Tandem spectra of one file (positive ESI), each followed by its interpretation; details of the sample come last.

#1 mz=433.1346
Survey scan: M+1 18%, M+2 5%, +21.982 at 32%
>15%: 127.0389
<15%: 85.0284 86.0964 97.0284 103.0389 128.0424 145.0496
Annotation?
Ion C18H25O12+, likely [M+H]+ of C18H24O12; structure open. Likely class: Saccharolipids. Estimated probability 0.97. Eluted at 149 s. CE 30.
Possible structures for C18H24O12 [M+H]+ (probability): Licoagroside B, Cc1occc(=O)c1OC1OC(COC(=O)CC(C)(O)CC(=O)O)C(O)C(O)C1O: 0.30 | not listed: 0.70
Peaks: 85.0284 C4H5O2+ | 103.0389 C4H7O3+ | 127.0389 C6H7O3+ | 145.0496 C6H9O4+

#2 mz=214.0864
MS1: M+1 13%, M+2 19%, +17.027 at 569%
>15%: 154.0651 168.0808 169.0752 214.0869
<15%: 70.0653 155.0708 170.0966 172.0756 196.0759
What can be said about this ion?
The ion is C13H12NO2+. Estimated probability 1.00. Eluted at 149 s. CE 30.
Peaks: 154.0651 C11H8N+ | 168.0808 C12H10N+ | 170.0966 C12H12N+ | 172.0756 C11H10NO+ | 196.0759 C13H10NO+ | 214.0869 C13H12NO2+ (precursor)

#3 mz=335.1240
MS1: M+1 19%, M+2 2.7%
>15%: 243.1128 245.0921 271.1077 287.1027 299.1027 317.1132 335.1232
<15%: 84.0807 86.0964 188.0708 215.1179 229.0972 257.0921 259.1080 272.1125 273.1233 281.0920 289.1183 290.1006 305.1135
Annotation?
The ion is C16H19N2O6+. Estimated probability 0.99. Eluted at 150 s. CE 30.
Peaks: 84.0807 C5H10N+ | 188.0708 C11H10NO2+ | 229.0972 C13H13N2O2+ | 243.1128 C14H15N2O2+ | 245.0921 C13H13N2O3+ | 257.0921 C14H13N2O3+ | 259.1080 C14H15N2O3+ | 271.1077 C15H15N2O3+ | 281.0920 C16H13N2O3+ | 287.1027 C15H15N2O4+ | 289.1183 C15H17N2O4+ | 299.1027 C16H15N2O4+ | 305.1135 C15H17N2O5+ | 317.1132 C16H17N2O5+ | 335.1232 C16H19N2O6+ (precursor)

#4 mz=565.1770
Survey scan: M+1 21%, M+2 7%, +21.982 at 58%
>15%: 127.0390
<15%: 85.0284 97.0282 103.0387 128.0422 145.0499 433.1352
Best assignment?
Ion C23H33O16+, likely [M+H]+ of C23H32O16; structure open. Estimated probability 0.97. Eluted at 152 s. CE 30.
Possible structures for C23H32O16 [M+H]+ (probability): Cc1occc(=O)c1OC1OC(COC(=O)CC(C)(O)CC(=O)O)C(O)C(O)C1OC1OCC(O)(CO)C1O: 0.44 | not listed: 0.56
Peaks: 85.0284 C4H5O2+ | 103.0387 C4H7O3+ | 127.0390 C6H7O3+ | 145.0499 C6H9O4+ | 433.1352 C18H25O12+

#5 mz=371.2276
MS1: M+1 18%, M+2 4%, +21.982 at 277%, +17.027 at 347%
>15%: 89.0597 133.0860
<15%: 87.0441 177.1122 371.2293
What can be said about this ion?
The ion is C16H35O9+. Likely class: Organooxygen compounds. Estimated probability 0.99. Eluted at 152 s. CE 30.
Peaks: 89.0597 C4H9O2+ | 133.0860 C6H13O3+ | 177.1122 C8H17O4+ | 371.2293 C16H35O9+ (precursor)

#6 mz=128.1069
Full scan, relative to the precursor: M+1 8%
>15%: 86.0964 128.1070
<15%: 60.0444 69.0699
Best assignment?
The ion is C7H14NO+. Estimated probability 0.99. Eluted at 154 s. CE 30.
Peaks: 60.0444 C2H6NO+ | 69.0699 C5H9+ | 86.0964 C5H12N+ | 128.1070 C7H14NO+ (precursor)

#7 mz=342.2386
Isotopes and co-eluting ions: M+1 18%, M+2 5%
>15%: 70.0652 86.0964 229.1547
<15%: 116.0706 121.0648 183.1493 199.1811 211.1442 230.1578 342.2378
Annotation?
[M+H]+ of diprotin A (C17H31N3O4); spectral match. O=C(NC(C(=O)O)C(C)CC)C1CCCN1C(=O)C(N)C(C)CC Isomers are not excluded. Eluted at 156 s. CE 30.
Peaks: 70.0652 C4H8N+ | 86.0964 C5H12N+ | 116.0706 C5H10NO2+ | 183.1493 C10H19N2O+ | 211.1442 C11H19N2O2+ | 229.1547 C11H21N2O3+ | 342.2378 C17H32N3O4+ (precursor)

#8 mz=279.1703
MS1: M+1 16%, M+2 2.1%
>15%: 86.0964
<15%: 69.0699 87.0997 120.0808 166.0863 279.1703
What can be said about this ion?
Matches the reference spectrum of H-Leu-Phe-OH. Formula C15H22N2O3, ion [M+H]+, structure CC(C)CC(N)C(=O)NC(Cc1ccccc1)C(=O)O. Stereochemistry is not determined. Eluted at 156 s. CE 30.
Peaks: 69.0699 C5H9+ | 86.0964 C5H12N+ | 120.0808 C8H10N+ | 166.0863 C9H12NO2+ | 279.1703 C15H23N2O3+ (precursor)

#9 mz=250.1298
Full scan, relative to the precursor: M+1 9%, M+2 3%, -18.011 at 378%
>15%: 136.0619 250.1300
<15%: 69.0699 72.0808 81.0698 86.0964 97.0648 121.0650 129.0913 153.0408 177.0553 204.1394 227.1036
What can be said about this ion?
Best ion formula, uncertain: C11H16N5O2+. Estimated probability 0.59. Eluted at 157 s. CE 30.
Peaks: 69.0699 C5H9+ | 72.0808 C4H10N+ | 81.0698 C6H9+ | 86.0964 C5H12N+ | 97.0648 C6H9O+ | 121.0650 C8H9O+ | 129.0913 C7H13O2+ | 136.0619 C5H6N5+ | 153.0408 C5H5N4O2+ | 250.1300 C11H16N5O2+ (precursor)

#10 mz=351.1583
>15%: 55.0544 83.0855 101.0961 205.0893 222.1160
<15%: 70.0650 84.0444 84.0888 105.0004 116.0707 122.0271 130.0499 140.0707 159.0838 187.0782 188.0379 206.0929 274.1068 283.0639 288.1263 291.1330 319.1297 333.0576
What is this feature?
Ion C14H27N2O6S+, likely [M+H]+ of C14H26N2O6S; structure open. Estimated probability 0.98. Eluted at 159 s. CE 30.
Peaks: 55.0544 C4H7+ | 83.0855 C6H11+ | 84.0444 C4H6NO+ | 101.0961 C6H13O+ | 105.0004 C3H5O2S+ | 116.0707 C5H10NO2+ | 130.0499 C5H8NO3+ | 140.0707 C7H10NO2+ | 159.0838 C8H15OS+ | 188.0379 C7H10NO3S+ | 205.0893 C9H17O3S+ | 222.1160 C9H20NO3S+

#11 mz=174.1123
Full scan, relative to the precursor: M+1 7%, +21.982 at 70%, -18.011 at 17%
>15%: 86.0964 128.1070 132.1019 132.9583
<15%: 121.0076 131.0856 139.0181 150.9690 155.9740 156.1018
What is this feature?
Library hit: N-acetyl-l-leucine; C8H15NO3; [M+H]+; CC(=O)NC(CC(C)C)C(=O)O. The isomer N-Acetyl-D-allo-isoleucine (CCC(C)C(NC(C)=O)C(=O)O) fits about as well. (Organic acids and derivatives / Carboxylic acids and derivatives). Eluted at 160 s. CE 30.
Peaks: 86.0964 C5H12N+ | 128.1070 C7H14NO+ | 132.1019 C6H14NO2+ | 156.1018 C8H14NO2+

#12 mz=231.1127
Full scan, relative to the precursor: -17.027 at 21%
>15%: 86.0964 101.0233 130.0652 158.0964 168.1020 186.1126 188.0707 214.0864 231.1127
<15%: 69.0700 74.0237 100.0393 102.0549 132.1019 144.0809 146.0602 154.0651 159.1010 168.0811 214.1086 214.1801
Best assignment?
[M+H]+ of C13H14N2O2. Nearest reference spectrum Tetrahydroharman-3-carboxylic acid, CC1NC(C(=O)O)Cc2c1[nH]c1ccccc21; the fit is partial, so an isomer is as likely. Class: Alkaloids and derivatives / Harmala alkaloids. Eluted at 160 s. CE 30.
Peaks: 74.0237 C2H4NO2+ | 102.0549 C4H8NO2+ | 130.0652 C9H8N+ | 144.0809 C10H10N+ | 146.0602 C9H8NO+ | 154.0651 C11H8N+ | 158.0964 C11H12N+ | 168.0811 C12H10N+ | 188.0707 C11H10NO2+ | 214.0864 C13H12NO2+ | 231.1127 C13H15N2O2+ (precursor)

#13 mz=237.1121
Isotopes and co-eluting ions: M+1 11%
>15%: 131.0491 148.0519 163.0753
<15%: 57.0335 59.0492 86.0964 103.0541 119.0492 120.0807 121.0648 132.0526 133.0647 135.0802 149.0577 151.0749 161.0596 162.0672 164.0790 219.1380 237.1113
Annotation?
The ion is C13H17O4+. Estimated probability 1.00. Eluted at 161 s. CE 30.
Peaks: 57.0335 C3H5O+ | 59.0492 C3H7O+ | 103.0541 C8H7+ | 121.0648 C8H9O+ | 131.0491 C9H7O+ | 148.0519 C9H8O2+• | 161.0596 C10H9O2+ | 163.0753 C10H11O2+ | 237.1113 C13H17O4+ (precursor)

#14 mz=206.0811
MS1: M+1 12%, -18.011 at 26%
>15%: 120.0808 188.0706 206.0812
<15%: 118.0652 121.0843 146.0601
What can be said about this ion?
The ion is C11H12NO3+. Possibly formed in the source. Estimated probability 1.00. Eluted at 161 s. CE 30.
Peaks: 118.0652 C8H8N+ | 120.0808 C8H10N+ | 146.0601 C9H8NO+ | 188.0706 C11H10NO2+ | 206.0812 C11H12NO3+ (precursor)

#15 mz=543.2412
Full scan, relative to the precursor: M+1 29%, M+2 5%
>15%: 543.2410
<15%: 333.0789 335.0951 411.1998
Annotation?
Ion C24H40NaO12+, likely [M+Na]+ of C24H40O12; structure open. Estimated probability 0.99. Eluted at 161 s. CE 30.
Peaks: 333.0789 C11H18NaO10+ | 335.0951 C11H20NaO10+ | 411.1998 C19H32NaO8+ | 543.2410 C24H40NaO12+ (precursor)

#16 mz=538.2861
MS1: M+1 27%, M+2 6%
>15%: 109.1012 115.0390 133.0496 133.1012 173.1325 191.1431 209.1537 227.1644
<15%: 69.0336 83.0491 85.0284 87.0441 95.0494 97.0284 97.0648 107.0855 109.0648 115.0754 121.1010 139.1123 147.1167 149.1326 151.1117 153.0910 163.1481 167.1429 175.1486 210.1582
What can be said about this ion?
Ion C24H44NO12+, likely [M+NH4]+ of C24H40O12; structure open. Estimated probability 0.99. Eluted at 161 s. CE 30.
Peaks: 69.0336 C4H5O+ | 83.0491 C5H7O+ | 85.0284 C4H5O2+ | 87.0441 C4H7O2+ | 95.0494 C6H7O+ | 97.0284 C5H5O2+ | 97.0648 C6H9O+ | 107.0855 C8H11+ | 109.0648 C7H9O+ | 109.1012 C8H13+ | 115.0390 C5H7O3+ | 115.0754 C6H11O2+ | 121.1010 C9H13+ | 133.0496 C5H9O4+ | 133.1012 C10H13+ | 139.1123 C9H15O+ | 147.1167 C11H15+ | 149.1326 C11H17+ | 151.1117 C10H15O+ | 153.0910 C9H13O2+ | 163.1481 C12H19+ | 167.1429 C11H19O+ | 173.1325 C13H17+ | 175.1486 C13H19+ | 191.1431 C13H19O+ | 209.1537 C13H21O2+ | 227.1644 C13H23O3+

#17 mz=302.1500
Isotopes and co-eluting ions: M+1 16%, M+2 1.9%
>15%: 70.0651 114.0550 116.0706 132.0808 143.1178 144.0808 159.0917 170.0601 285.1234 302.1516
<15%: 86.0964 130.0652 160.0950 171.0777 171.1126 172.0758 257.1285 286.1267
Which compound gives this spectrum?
Tentative: trp-pro (C16H19N3O3, [M+H]+), NC(Cc1c[nH]c2ccccc12)C(=O)N1CCCC1C(=O)O, or a close isomer. (Organic acids and derivatives / Carboxylic acids and derivatives). Eluted at 162 s. CE 30.
Peaks: 132.0808 C9H10N+ | 144.0808 C10H10N+ | 159.0917 C10H11N2+ | 170.0601 C11H8NO+ | 257.1285 C15H17N2O2+ | 285.1234 C16H17N2O3+ | 302.1516 C16H20N3O3+ (precursor)

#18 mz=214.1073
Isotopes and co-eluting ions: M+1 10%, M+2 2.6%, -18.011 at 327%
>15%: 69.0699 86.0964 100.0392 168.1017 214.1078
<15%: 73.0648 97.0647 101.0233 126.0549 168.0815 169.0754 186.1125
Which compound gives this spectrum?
The ion is C10H16NO4+. Estimated probability 1.00. Eluted at 163 s. CE 30.
Peaks: 69.0699 C5H9+ | 86.0964 C5H12N+ | 100.0392 C4H6NO2+ | 101.0233 C4H5O3+ | 126.0549 C6H8NO2+ | 168.1017 C9H14NO2+ | 186.1125 C9H16NO3+ | 214.1078 C10H16NO4+ (precursor)

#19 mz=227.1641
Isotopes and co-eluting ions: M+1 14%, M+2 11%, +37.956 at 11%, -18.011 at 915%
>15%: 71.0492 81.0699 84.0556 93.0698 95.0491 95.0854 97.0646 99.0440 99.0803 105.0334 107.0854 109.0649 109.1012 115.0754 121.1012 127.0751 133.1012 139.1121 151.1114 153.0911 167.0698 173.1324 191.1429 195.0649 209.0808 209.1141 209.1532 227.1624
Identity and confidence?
No confident match or formula. Eluted at 165 s. CE 30.

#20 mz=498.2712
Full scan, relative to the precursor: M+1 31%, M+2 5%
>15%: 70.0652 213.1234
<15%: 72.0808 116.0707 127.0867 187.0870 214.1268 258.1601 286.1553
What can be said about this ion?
Ion C26H36N5O5+, likely [M+H]+ of C26H35N5O5; structure open. Likely class: Polypeptides. Estimated probability 0.98. Eluted at 167 s. CE 30.
Possible structures for C26H35N5O5 [M+H]+ (probability): CC(C)C(N)C(=O)NC(Cc1c[nH]c2ccccc12)C(=O)N1CCCC1C(=O)N1CCCC1C(=O)O (in silico): 0.22 | not listed: 0.78
Peaks: 70.0652 C4H8N+ | 72.0808 C4H10N+ | 116.0707 C5H10NO2+ | 127.0867 C6H11N2O+ | 213.1234 C10H17N2O3+ | 286.1553 C16H20N3O2+

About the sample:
Sample origin: Medicago sativa (alfalfa silage)
Mass spectrometer: Thermo Orbitrap Exploris 120
Material: alfalfa silage
Method: positive mode
Treatment: no inoculation (water spray control)
Sample: factor: No inoculation; sample source: CK Silage
Title: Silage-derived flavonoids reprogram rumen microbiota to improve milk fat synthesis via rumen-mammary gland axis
